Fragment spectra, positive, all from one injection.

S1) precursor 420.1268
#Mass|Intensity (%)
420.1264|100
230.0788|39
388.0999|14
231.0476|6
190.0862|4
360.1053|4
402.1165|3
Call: Best ion formula, uncertain: C18H23NNaO9+. Estimated probability 0.84. It comes off at 3.8 min.
Peak assignments: 420.1264 C18H23NNaO9+ (precursor); 402.1165 C18H21NNaO8+ loss of H2O; 388.0999 C17H19NNaO8+ loss of CH4O; 360.1053 C16H19NNaO7+ loss of C2H4O2; 231.0476 C7H12NaO7+; 230.0788 C11H13NNaO3+; 190.0862 C11H12NO2+

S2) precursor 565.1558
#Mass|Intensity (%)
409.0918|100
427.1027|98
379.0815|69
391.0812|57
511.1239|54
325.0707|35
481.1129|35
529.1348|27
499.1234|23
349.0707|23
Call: [M+H]+ of Isoschaftoside (C26H28O14); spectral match. O=c1cc(-c2ccc(O)cc2)oc2c(C3OC(CO)C(O)C(O)C3O)c(O)c(C3OCC(O)C(O)C3O)c(O)c12 Could also be Schaftoside (O=c1cc(-c2ccc(O)cc2)oc2c(C3OCC(O)C(O)C3O)c(O)c(C3OC(CO)C(O)C(O)C3O)c(O)c12). (Phenylpropanoids and polyketides > Flavonoids). It comes off at 3.8 min.
Peak assignments: 529.1348 C26H25O12+ loss of 2 H2O; 511.1239 C26H23O11+ loss of 3 H2O; 499.1234 C25H23O11+ loss of CH6O3; 481.1129 C25H21O10+ loss of CH8O4; 427.1027 C22H19O9+; 325.0707 C18H13O6+

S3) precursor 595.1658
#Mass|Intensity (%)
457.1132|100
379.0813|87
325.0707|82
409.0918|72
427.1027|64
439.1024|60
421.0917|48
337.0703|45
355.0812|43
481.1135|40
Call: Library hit: Vicenin 2; C27H30O15; [M+H]+; Oc1c(C2OC(CO)C(O)C(O)C2O)c(O)c2c(=O)cc(-c3ccc(O)cc3)oc2c1C1OC(CO)C(O)C(O)C1O. It comes off at 3.8 min.
Peak assignments: 481.1135 C25H21O10+; 457.1132 C23H21O10+; 427.1027 C22H19O9+; 355.0812 C19H15O7+; 337.0703 C19H13O6+; 325.0707 C18H13O6+

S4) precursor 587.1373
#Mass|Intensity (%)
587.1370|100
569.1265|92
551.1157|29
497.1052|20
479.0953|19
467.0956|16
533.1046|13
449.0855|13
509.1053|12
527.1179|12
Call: Tentative: Schaftoside (C26H28O14, [M+Na]+), OC1COC(c2c(O)c(C3OC(CO)C(O)C(O)C3O)c(O)c3c(=O)cc(-c4ccc(O)cc4)oc23)C(O)C1O, or a close isomer. Alternative with the same formula: Isoschaftoside (O=c1cc(-c2ccc(O)cc2)oc2c(C3OC(CO)C(O)C(O)C3O)c(O)c(C3OCC(O)C(O)C3O)c(O)c12). (Phenylpropanoids and polyketides > Flavonoids). It comes off at 3.8 min.
Peak assignments: 587.1370 C26H28NaO14+ (precursor); 569.1265 C26H26NaO13+ loss of H2O; 509.1053 C24H22NaO11+ loss of C2H6O3; 497.1052 C23H22NaO11+ loss of C3H6O3; 479.0953 C23H20NaO10+; 467.0956 C22H20NaO10+

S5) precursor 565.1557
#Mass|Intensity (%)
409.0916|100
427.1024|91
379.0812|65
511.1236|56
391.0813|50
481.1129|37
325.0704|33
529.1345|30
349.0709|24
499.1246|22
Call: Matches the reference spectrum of Isoschaftoside. Formula C26H28O14, ion [M+H]+, structure O=c1cc(-c2ccc(O)cc2)oc2c(C3OC(CO)C(O)C(O)C3O)c(O)c(C3OCC(O)C(O)C3O)c(O)c12. The spectrum does not separate it from Schaftoside (O=c1cc(-c2ccc(O)cc2)oc2c(C3OCC(O)C(O)C3O)c(O)c(C3OC(CO)C(O)C(O)C3O)c(O)c12). It comes off at 3.8 min.
Peak assignments: 529.1345 C26H25O12+ loss of 2 H2O; 511.1236 C26H23O11+ loss of 3 H2O; 499.1246 C25H23O11+ loss of CH6O3; 481.1129 C25H21O10+ loss of CH8O4; 427.1024 C22H19O9+; 325.0704 C18H13O6+

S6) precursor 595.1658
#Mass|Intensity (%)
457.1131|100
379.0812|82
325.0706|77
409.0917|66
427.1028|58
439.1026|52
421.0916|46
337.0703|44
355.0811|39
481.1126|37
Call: Putatively Vicenin 2 (C27H30O15, [M+H]+): O=c1cc(-c2ccc(O)cc2)oc2c(C3OC(CO)C(O)C(O)C3O)c(O)c(C3OC(CO)C(O)C(O)C3O)c(O)c12. It comes off at 3.8 min.
Peak assignments: 481.1126 C25H21O10+; 457.1131 C23H21O10+; 427.1028 C22H19O9+; 355.0811 C19H15O7+; 337.0703 C19H13O6+; 325.0706 C18H13O6+

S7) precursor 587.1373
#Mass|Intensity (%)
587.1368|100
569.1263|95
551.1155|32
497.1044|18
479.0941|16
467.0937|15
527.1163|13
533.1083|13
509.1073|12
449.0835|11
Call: [M+Na]+ of C26H28O14. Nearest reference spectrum Schaftoside, c1(-c2ccc(O)cc2)cc(=O)c2c(O)c(C3OC(CO)C(O)C(O)C3O)c(O)c(C3OCC(O)C(O)C3O)c2o1; the fit is partial, so an isomer is as likely. The isomer Isoschaftoside (O=c1cc(-c2ccc(O)cc2)oc2c(C3OC(CO)C(O)C(O)C3O)c(O)c(C3OCC(O)C(O)C3O)c(O)c12) fits about as well. It comes off at 3.8 min.
Peak assignments: 587.1368 C26H28NaO14+ (precursor); 569.1263 C26H26NaO13+ loss of H2O; 527.1163 C24H24NaO12+ loss of C2H4O2; 497.1044 C23H22NaO11+ loss of C3H6O3; 479.0941 C23H20NaO10+; 467.0937 C22H20NaO10+; 449.0835 C22H18NaO9+

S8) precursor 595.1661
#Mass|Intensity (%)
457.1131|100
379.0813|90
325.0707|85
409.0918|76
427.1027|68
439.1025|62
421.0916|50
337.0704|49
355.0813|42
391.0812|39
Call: C27H30O15, seen as [M+H]+. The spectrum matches Vicenin 2, O=c1cc(-c2ccc(O)cc2)oc2c(C3OC(CO)C(O)C(O)C3O)c(O)c(C3OC(CO)C(O)C(O)C3O)c(O)c12 (MSI level 2). Compound class: Phenylpropanoids and polyketides / Flavonoids. It comes off at 3.8 min.
Peak assignments: 457.1131 C23H21O10+; 427.1027 C22H19O9+; 355.0813 C19H15O7+; 337.0704 C19H13O6+; 325.0707 C18H13O6+

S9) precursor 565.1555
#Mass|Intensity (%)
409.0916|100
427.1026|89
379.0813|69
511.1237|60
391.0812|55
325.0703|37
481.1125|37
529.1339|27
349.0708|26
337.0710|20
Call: Neutral formula C26H28O14 ([M+H]+); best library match Isoschaftoside, SMILES c1(C2OCC(O)C(O)C2O)c(O)c(C2OC(CO)C(O)C(O)C2O)c2oc(-c3ccc(O)cc3)cc(=O)c2c1O. Alternative with the same formula: Schaftoside (O=c1cc(-c2ccc(O)cc2)oc2c(C3OCC(O)C(O)C3O)c(O)c(C3OC(CO)C(O)C(O)C3O)c(O)c12). It comes off at 3.8 min.
Peak assignments: 529.1339 C26H25O12+ loss of 2 H2O; 511.1237 C26H23O11+ loss of 3 H2O; 481.1125 C25H21O10+ loss of CH8O4; 427.1026 C22H19O9+; 337.0710 C19H13O6+; 325.0703 C18H13O6+

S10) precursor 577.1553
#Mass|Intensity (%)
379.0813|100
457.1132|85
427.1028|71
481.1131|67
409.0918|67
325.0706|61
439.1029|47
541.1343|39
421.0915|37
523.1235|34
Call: Composition C27H29O14+; not identified further. Estimated probability 1.00. It comes off at 3.8 min.
Structure candidates for C27H30O15 [M+H-H2O]+, most likely first: Vicenin 2, O=c1cc(-c2ccc(O)cc2)oc2c(C3OC(CO)C(O)C(O)C3O)c(O)c(C3OC(CO)C(O)C(O)C3O)c(O)c12 0.20; O=c1c(-c2ccc(O)cc2)coc2c(C3OC(CO)C(O)C(O)C3O)c(O)c(C3OC(CO)C(O)C(O)C3O)c(O)c12 0.06; something else 0.74
Peak assignments: 541.1343 C27H25O12+ loss of 2 H2O; 523.1235 C27H23O11+ loss of 3 H2O; 481.1131 C25H21O10+ loss of C2H8O4; 457.1132 C23H21O10+; 439.1029 C23H19O9+; 427.1028 C22H19O9+; 409.0918 C22H17O8+; 379.0813 C21H15O7+; 325.0706 C18H13O6+

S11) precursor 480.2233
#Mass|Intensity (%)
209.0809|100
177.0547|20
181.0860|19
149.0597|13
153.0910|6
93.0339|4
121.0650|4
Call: C24H34NO9+; most likely C24H30O9 as [M+NH4]+. No structure assigned. Estimated probability 0.96. It comes off at 3.8 min.
Peak assignments: 209.0809 C11H13O4+; 181.0860 C10H13O3+; 177.0547 C10H9O3+; 153.0910 C9H13O2+; 149.0597 C9H9O2+; 93.0339 C6H5O+

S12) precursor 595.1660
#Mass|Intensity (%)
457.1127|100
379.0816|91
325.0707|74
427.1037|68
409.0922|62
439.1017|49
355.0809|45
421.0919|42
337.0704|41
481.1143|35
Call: [M+H]+, C27H30O15, O=c1cc(-c2ccc(O)cc2)oc2c(C3OC(CO)C(O)C(O)C3O)c(O)c(C3OC(CO)C(O)C(O)C3O)c(O)c12, Vicenin 2 [level 2]. It comes off at 3.8 min.
Peak assignments: 481.1143 C25H21O10+; 457.1127 C23H21O10+; 427.1037 C22H19O9+; 355.0809 C19H15O7+; 337.0704 C19H13O6+; 325.0707 C18H13O6+

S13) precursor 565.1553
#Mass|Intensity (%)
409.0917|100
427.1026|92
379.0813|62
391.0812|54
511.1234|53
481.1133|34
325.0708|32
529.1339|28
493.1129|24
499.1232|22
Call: Neutral formula C26H28O14 ([M+H]+); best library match Isoschaftoside, SMILES O=c1cc(-c2ccc(O)cc2)oc2c(C3OC(CO)C(O)C(O)C3O)c(O)c(C3OCC(O)C(O)C3O)c(O)c12. The spectrum does not separate it from Schaftoside (O=c1cc(-c2ccc(O)cc2)oc2c(C3OCC(O)C(O)C3O)c(O)c(C3OC(CO)C(O)C(O)C3O)c(O)c12). It comes off at 3.8 min.
Peak assignments: 529.1339 C26H25O12+ loss of 2 H2O; 511.1234 C26H23O11+ loss of 3 H2O; 499.1232 C25H23O11+ loss of CH6O3; 493.1129 C26H21O10+ loss of H8O4; 481.1133 C25H21O10+ loss of CH8O4; 427.1026 C22H19O9+; 325.0708 C18H13O6+

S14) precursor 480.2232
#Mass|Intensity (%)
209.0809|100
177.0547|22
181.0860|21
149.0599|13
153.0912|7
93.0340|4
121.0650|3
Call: C24H34NO9+; most likely C24H30O9 as [M+NH4]+. No structure assigned. Estimated probability 0.97. It comes off at 3.8 min.
Peak assignments: 209.0809 C11H13O4+; 181.0860 C10H13O3+; 177.0547 C10H9O3+; 153.0912 C9H13O2+; 149.0599 C9H9O2+

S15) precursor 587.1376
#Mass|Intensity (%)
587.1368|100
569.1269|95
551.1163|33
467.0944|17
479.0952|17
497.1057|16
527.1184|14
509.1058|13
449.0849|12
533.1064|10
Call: Formula C26H28O14, ion [M+Na]+. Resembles Schaftoside (O=c1cc(-c2ccc(O)cc2)oc2c(C3OCC(O)C(O)C3O)c(O)c(C3OC(CO)C(O)C(O)C3O)c(O)c12) but not peak for peak; possibly an isomer. Ambiguous: Isoschaftoside (O=c1cc(-c2ccc(O)cc2)oc2c(C3OC(CO)C(O)C(O)C3O)c(O)c(C3OCC(O)C(O)C3O)c(O)c12) fits too. Belongs to Phenylpropanoids and polyketides / Flavonoids. It comes off at 3.8 min.
Peak assignments: 587.1368 C26H28NaO14+ (precursor); 569.1269 C26H26NaO13+ loss of H2O; 509.1058 C24H22NaO11+ loss of C2H6O3; 497.1057 C23H22NaO11+ loss of C3H6O3; 479.0952 C23H20NaO10+; 467.0944 C22H20NaO10+; 449.0849 C22H18NaO9+

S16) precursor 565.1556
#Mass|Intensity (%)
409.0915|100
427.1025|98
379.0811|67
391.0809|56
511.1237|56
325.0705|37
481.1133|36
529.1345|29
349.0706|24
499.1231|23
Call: Isoschaftoside, C26H28O14, [M+H]+, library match (level 2). SMILES O=c1cc(-c2ccc(O)cc2)oc2c(C3OC(CO)C(O)C(O)C3O)c(O)c(C3OCC(O)C(O)C3O)c(O)c12 Ambiguous: Schaftoside (O=c1cc(-c2ccc(O)cc2)oc2c(C3OCC(O)C(O)C3O)c(O)c(C3OC(CO)C(O)C(O)C3O)c(O)c12) fits too. It comes off at 3.9 min.
Peak assignments: 529.1345 C26H25O12+ loss of 2 H2O; 511.1237 C26H23O11+ loss of 3 H2O; 499.1231 C25H23O11+ loss of CH6O3; 481.1133 C25H21O10+ loss of CH8O4; 427.1025 C22H19O9+; 325.0705 C18H13O6+

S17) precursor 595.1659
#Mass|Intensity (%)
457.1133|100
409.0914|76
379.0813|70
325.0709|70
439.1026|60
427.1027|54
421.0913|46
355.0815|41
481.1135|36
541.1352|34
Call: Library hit: Vicenin 2; C27H30O15; [M+H]+; C1(CO)OC(c2c(O)c(C3OC(CO)C(O)C(O)C3O)c(O)c3c(=O)cc(-c4ccc(O)cc4)oc23)C(O)C(O)C1O. It comes off at 3.9 min.
Peak assignments: 541.1352 C27H25O12+ loss of 3 H2O; 481.1135 C25H21O10+; 457.1133 C23H21O10+; 427.1027 C22H19O9+; 355.0815 C19H15O7+; 325.0709 C18H13O6+

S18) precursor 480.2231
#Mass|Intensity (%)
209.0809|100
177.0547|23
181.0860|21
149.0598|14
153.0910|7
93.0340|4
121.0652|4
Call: C24H34NO9+; most likely C24H30O9 as [M+NH4]+. No structure assigned. Estimated probability 0.97. It comes off at 3.9 min.
Peak assignments: 209.0809 C11H13O4+; 181.0860 C10H13O3+; 177.0547 C10H9O3+; 153.0910 C9H13O2+; 149.0598 C9H9O2+; 93.0340 C6H5O+

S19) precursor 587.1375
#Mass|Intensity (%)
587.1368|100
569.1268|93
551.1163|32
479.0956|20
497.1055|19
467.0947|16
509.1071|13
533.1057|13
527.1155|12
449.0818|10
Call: [M+Na]+ of C26H28O14. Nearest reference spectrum Schaftoside, O=c1cc(-c2ccc(O)cc2)oc2c(C3OCC(O)C(O)C3O)c(O)c(C3OC(CO)C(O)C(O)C3O)c(O)c12; the fit is partial, so an isomer is as likely. Ambiguous: Isoschaftoside (O=c1cc(-c2ccc(O)cc2)oc2c(C3OC(CO)C(O)C(O)C3O)c(O)c(C3OCC(O)C(O)C3O)c(O)c12) fits too. It comes off at 3.9 min.
Peak assignments: 587.1368 C26H28NaO14+ (precursor); 569.1268 C26H26NaO13+ loss of H2O; 527.1155 C24H24NaO12+ loss of C2H4O2; 497.1055 C23H22NaO11+ loss of C3H6O3; 479.0956 C23H20NaO10+; 467.0947 C22H20NaO10+

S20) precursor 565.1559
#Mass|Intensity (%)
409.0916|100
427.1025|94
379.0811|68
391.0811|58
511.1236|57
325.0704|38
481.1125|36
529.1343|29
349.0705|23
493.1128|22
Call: [M+H]+, C26H28O14, c1(O)c(C2OCC(O)C(O)C2O)c(O)c2c(=O)cc(-c3ccc(O)cc3)oc2c1C1OC(CO)C(O)C(O)C1O, Isoschaftoside [level 2] Ambiguous: Schaftoside (O=c1cc(-c2ccc(O)cc2)oc2c(C3OCC(O)C(O)C3O)c(O)c(C3OC(CO)C(O)C(O)C3O)c(O)c12) fits too. Class: Flavonoids. It comes off at 3.9 min.
Peak assignments: 529.1343 C26H25O12+ loss of 2 H2O; 511.1236 C26H23O11+ loss of 3 H2O; 493.1128 C26H21O10+ loss of H8O4; 481.1125 C25H21O10+ loss of CH8O4; 427.1025 C22H19O9+; 325.0704 C18H13O6+

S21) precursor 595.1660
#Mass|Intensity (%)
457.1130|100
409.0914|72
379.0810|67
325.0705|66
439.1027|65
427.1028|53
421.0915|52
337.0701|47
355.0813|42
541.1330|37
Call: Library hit: Vicenin 2; C27H30O15; [M+H]+; O=c1cc(-c2ccc(O)cc2)oc2c(C3OC(CO)C(O)C(O)C3O)c(O)c(C3OC(CO)C(O)C(O)C3O)c(O)c12. (Flavonoids). It comes off at 3.9 min.
Peak assignments: 541.1330 C27H25O12+ loss of 3 H2O; 457.1130 C23H21O10+; 427.1028 C22H19O9+; 355.0813 C19H15O7+; 337.0701 C19H13O6+; 325.0705 C18H13O6+

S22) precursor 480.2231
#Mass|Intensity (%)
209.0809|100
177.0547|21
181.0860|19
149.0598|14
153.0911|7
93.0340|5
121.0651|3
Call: C24H34NO9+; most likely C24H30O9 as [M+NH4]+. No structure assigned. Estimated probability 0.97. It comes off at 3.9 min.
Peak assignments: 209.0809 C11H13O4+; 181.0860 C10H13O3+; 177.0547 C10H9O3+; 153.0911 C9H13O2+; 149.0598 C9H9O2+; 93.0340 C6H5O+

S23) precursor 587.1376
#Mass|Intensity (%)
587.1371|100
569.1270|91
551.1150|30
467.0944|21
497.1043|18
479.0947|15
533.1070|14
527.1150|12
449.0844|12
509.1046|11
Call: C26H28O14, [M+Na]+: Schaftoside or an isomer (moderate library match). O=c1cc(-c2ccc(O)cc2)oc2c(C3OCC(O)C(O)C3O)c(O)c(C3OC(CO)C(O)C(O)C3O)c(O)c12 Ambiguous: Isoschaftoside (O=c1cc(-c2ccc(O)cc2)oc2c(C3OC(CO)C(O)C(O)C3O)c(O)c(C3OCC(O)C(O)C3O)c(O)c12) fits too. It comes off at 3.9 min.
Peak assignments: 587.1371 C26H28NaO14+ (precursor); 569.1270 C26H26NaO13+ loss of H2O; 527.1150 C24H24NaO12+ loss of C2H4O2; 509.1046 C24H22NaO11+ loss of C2H6O3; 497.1043 C23H22NaO11+ loss of C3H6O3; 479.0947 C23H20NaO10+; 467.0944 C22H20NaO10+; 449.0844 C22H18NaO9+

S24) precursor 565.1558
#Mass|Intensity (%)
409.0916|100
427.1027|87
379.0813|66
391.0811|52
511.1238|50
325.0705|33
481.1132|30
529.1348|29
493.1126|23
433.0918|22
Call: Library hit: Isoschaftoside; C26H28O14; [M+H]+; c1cc(O)ccc1-c1cc(=O)c2c(O)c(C3OCC(O)C(O)C3O)c(O)c(C3OC(CO)C(O)C(O)C3O)c2o1. Ambiguous: Schaftoside (O=c1cc(-c2ccc(O)cc2)oc2c(C3OCC(O)C(O)C3O)c(O)c(C3OC(CO)C(O)C(O)C3O)c(O)c12) fits too. It comes off at 3.9 min.
Peak assignments: 529.1348 C26H25O12+ loss of 2 H2O; 511.1238 C26H23O11+ loss of 3 H2O; 493.1126 C26H21O10+ loss of H8O4; 481.1132 C25H21O10+ loss of CH8O4; 433.0918 C24H17O8+; 427.1027 C22H19O9+; 325.0705 C18H13O6+

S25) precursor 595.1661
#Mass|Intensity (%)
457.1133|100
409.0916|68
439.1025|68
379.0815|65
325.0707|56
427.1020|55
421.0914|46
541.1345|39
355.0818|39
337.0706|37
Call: C27H30O15, seen as [M+H]+. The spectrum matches Vicenin 2, O=c1cc(-c2ccc(O)cc2)oc2c(C3OC(CO)C(O)C(O)C3O)c(O)c(C3OC(CO)C(O)C(O)C3O)c(O)c12 (MSI level 2). Belongs to Phenylpropanoids and polyketides / Flavonoids. It comes off at 3.9 min.
Peak assignments: 541.1345 C27H25O12+ loss of 3 H2O; 457.1133 C23H21O10+; 427.1020 C22H19O9+; 355.0818 C19H15O7+; 337.0706 C19H13O6+; 325.0707 C18H13O6+

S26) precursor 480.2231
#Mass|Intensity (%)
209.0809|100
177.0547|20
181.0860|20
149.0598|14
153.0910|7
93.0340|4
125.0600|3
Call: C24H34NO9+; most likely C24H30O9 as [M+NH4]+. No structure assigned. Estimated probability 0.97. It comes off at 3.9 min.
Peak assignments: 209.0809 C11H13O4+; 181.0860 C10H13O3+; 177.0547 C10H9O3+; 153.0910 C9H13O2+; 149.0598 C9H9O2+; 93.0340 C6H5O+

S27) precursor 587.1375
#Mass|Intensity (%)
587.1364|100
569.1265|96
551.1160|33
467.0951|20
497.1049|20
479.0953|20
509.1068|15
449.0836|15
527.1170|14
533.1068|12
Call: Formula C26H28O14, ion [M+Na]+. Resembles Schaftoside (O=c1cc(-c2ccc(O)cc2)oc2c(C3OCC(O)C(O)C3O)c(O)c(C3OC(CO)C(O)C(O)C3O)c(O)c12) but not peak for peak; possibly an isomer. Alternative with the same formula: Isoschaftoside (O=c1cc(-c2ccc(O)cc2)oc2c(C3OC(CO)C(O)C(O)C3O)c(O)c(C3OCC(O)C(O)C3O)c(O)c12). It comes off at 3.9 min.
Peak assignments: 587.1364 C26H28NaO14+ (precursor); 569.1265 C26H26NaO13+ loss of H2O; 527.1170 C24H24NaO12+ loss of C2H4O2; 497.1049 C23H22NaO11+ loss of C3H6O3; 479.0953 C23H20NaO10+; 467.0951 C22H20NaO10+; 449.0836 C22H18NaO9+

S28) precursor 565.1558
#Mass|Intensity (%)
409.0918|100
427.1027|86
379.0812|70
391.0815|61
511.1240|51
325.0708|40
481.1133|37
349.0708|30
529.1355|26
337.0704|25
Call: Putatively Isoschaftoside (C26H28O14, [M+H]+): O=c1cc(-c2ccc(O)cc2)oc2c(C3OC(CO)C(O)C(O)C3O)c(O)c(C3OCC(O)C(O)C3O)c(O)c12 Alternative with the same formula: Schaftoside (O=c1cc(-c2ccc(O)cc2)oc2c(C3OCC(O)C(O)C3O)c(O)c(C3OC(CO)C(O)C(O)C3O)c(O)c12). It comes off at 3.9 min.
Peak assignments: 529.1355 C26H25O12+ loss of 2 H2O; 511.1240 C26H23O11+ loss of 3 H2O; 481.1133 C25H21O10+ loss of CH8O4; 427.1027 C22H19O9+; 337.0704 C19H13O6+; 325.0708 C18H13O6+

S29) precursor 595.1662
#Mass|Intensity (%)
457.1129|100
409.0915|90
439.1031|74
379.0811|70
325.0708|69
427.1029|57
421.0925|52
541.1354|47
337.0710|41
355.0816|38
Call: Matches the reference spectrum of Vicenin 2. Formula C27H30O15, ion [M+H]+, structure O=c1cc(-c2ccc(O)cc2)oc2c(C3OC(CO)C(O)C(O)C3O)c(O)c(C3OC(CO)C(O)C(O)C3O)c(O)c12. It comes off at 3.9 min.
Peak assignments: 541.1354 C27H25O12+ loss of 3 H2O; 457.1129 C23H21O10+; 427.1029 C22H19O9+; 355.0816 C19H15O7+; 337.0710 C19H13O6+; 325.0708 C18H13O6+

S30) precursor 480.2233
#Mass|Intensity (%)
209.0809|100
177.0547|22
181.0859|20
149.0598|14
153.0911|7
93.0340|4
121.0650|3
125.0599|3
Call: C24H34NO9+; most likely C24H30O9 as [M+NH4]+. No structure assigned. Estimated probability 0.97. It comes off at 3.9 min.
Peak assignments: 209.0809 C11H13O4+; 181.0859 C10H13O3+; 177.0547 C10H9O3+; 153.0911 C9H13O2+; 149.0598 C9H9O2+; 93.0340 C6H5O+

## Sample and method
Source: Pachystachys lutea
Instrument: Orbitrap Fusion
Material: leaf
Setting: botanical garden, adult live plants
Title: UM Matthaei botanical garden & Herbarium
